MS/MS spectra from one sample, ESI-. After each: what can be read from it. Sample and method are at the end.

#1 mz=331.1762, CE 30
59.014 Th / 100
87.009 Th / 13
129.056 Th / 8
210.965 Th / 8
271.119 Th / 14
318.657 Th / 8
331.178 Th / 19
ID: Assigned ions: 271.119 C13H19O6-, 59.014 C2H3O2-. Ion formula C16H27O7-; adduct and structure open. RT = 5.4 min

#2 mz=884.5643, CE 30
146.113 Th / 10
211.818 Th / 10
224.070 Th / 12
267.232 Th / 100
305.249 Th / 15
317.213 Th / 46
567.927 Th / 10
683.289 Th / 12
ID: No confident match or formula. RT = 5.4 min

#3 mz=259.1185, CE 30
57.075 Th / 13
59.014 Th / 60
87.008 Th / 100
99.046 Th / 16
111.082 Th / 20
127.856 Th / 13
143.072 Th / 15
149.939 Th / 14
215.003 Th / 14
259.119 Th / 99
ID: Fragment formulas: 111.082 C7H11O-, 99.046 C5H7O2-, 87.008 C3H3O3-, 59.014 C2H3O2-. Ion formula C12H19O6-; adduct and structure open. RT = 5.5 min

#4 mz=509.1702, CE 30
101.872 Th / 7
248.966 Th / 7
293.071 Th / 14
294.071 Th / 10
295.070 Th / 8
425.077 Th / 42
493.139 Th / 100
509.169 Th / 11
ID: Unassigned. RT = 5.4 min

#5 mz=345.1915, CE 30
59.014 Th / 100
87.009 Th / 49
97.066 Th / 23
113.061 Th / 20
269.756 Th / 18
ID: Ion formula C17H29O7-; adduct and structure open. RT = 5.5 min

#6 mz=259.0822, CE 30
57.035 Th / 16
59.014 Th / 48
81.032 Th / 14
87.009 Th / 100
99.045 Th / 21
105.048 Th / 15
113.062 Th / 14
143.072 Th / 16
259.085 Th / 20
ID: Ion formula C11H15O7-; adduct and structure open. RT = 5.5 min

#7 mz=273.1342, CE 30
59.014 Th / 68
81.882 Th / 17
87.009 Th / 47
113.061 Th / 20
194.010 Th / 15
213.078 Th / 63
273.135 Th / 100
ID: Fragments: 213.078 C10H13O5-, 113.061 C6H9O2-, 87.009 C3H3O3-, 59.014 C2H3O2-. Ion formula C13H21O6-; adduct and structure open. RT = 5.5 min

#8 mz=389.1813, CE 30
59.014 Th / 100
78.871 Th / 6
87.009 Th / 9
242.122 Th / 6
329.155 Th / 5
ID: Ion formula C18H29O9-; adduct and structure open. RT = 5.4 min

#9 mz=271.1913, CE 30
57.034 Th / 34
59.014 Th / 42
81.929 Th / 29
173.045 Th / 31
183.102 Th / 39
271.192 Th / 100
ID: Ion formula C15H27O4-; adduct and structure open. RT = 5.4 min

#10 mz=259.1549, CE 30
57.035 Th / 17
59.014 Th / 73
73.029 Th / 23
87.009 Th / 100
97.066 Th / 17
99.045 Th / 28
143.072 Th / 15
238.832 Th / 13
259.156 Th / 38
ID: Assigned ions: 99.045 C5H7O2-, 97.066 C6H9O-, 87.009 C3H3O3-, 73.029 C3H5O2-, 59.014 C2H3O2-, 57.035 C3H5O-. Ion formula C13H23O5-; adduct and structure open. RT = 5.4 min

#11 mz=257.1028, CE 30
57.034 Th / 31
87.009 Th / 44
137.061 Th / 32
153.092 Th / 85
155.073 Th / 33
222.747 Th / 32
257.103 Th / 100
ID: Ion formula C12H17O6-; adduct and structure open. RT = 5.4 min

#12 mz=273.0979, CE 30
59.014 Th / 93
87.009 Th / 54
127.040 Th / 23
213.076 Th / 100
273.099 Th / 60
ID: Ion formula C12H17O7-; adduct and structure open. RT = 5.5 min

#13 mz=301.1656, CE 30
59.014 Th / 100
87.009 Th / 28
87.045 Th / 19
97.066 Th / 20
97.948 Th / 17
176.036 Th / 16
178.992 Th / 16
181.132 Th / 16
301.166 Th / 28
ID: Ion formula C15H25O6-; adduct and structure open. RT = 5.5 min

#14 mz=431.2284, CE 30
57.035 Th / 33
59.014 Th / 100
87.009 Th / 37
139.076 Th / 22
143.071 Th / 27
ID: Fragment formulas: 143.071 C7H11O3-, 139.076 C8H11O2-, 87.009 C3H3O3-, 59.014 C2H3O2-, 57.035 C3H5O-. Ion formula C21H35O9-; adduct and structure open. RT = 5.4 min

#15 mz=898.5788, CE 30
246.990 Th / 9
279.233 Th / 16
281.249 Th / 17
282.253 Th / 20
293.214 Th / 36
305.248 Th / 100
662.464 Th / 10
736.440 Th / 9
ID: No confident match or formula. RT = 5.4 min

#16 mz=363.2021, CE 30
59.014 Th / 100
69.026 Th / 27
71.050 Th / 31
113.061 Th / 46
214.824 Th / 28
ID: Ion formula C17H31O8-; adduct and structure open. RT = 5.4 min

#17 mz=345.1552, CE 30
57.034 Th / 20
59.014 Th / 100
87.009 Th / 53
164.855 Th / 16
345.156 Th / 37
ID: Ion formula C16H25O8-; adduct and structure open. RT = 5.5 min

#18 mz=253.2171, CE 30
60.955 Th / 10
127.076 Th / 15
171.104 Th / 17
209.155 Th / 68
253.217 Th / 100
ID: Ion formula C16H29O2-; adduct and structure open. RT = 5.4 min

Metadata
Species: Caenorhabditis elegans
Acquired on: Thermo Orbitrap ID-X Tribrid
Run details: medium: NGM plates with OP50, 51 mM NaCl; time: day 1 adult; material: whole worms (day 1 adults); method: negative mode lipidomics, C18; genotype: osm-8(dr170) ptr-23(dr180) double mutant; chromatography: Reversed phase; Thermo Accucore Vanquish C18+ UHPLC (100 x 2.1mm, 1.5um)
Data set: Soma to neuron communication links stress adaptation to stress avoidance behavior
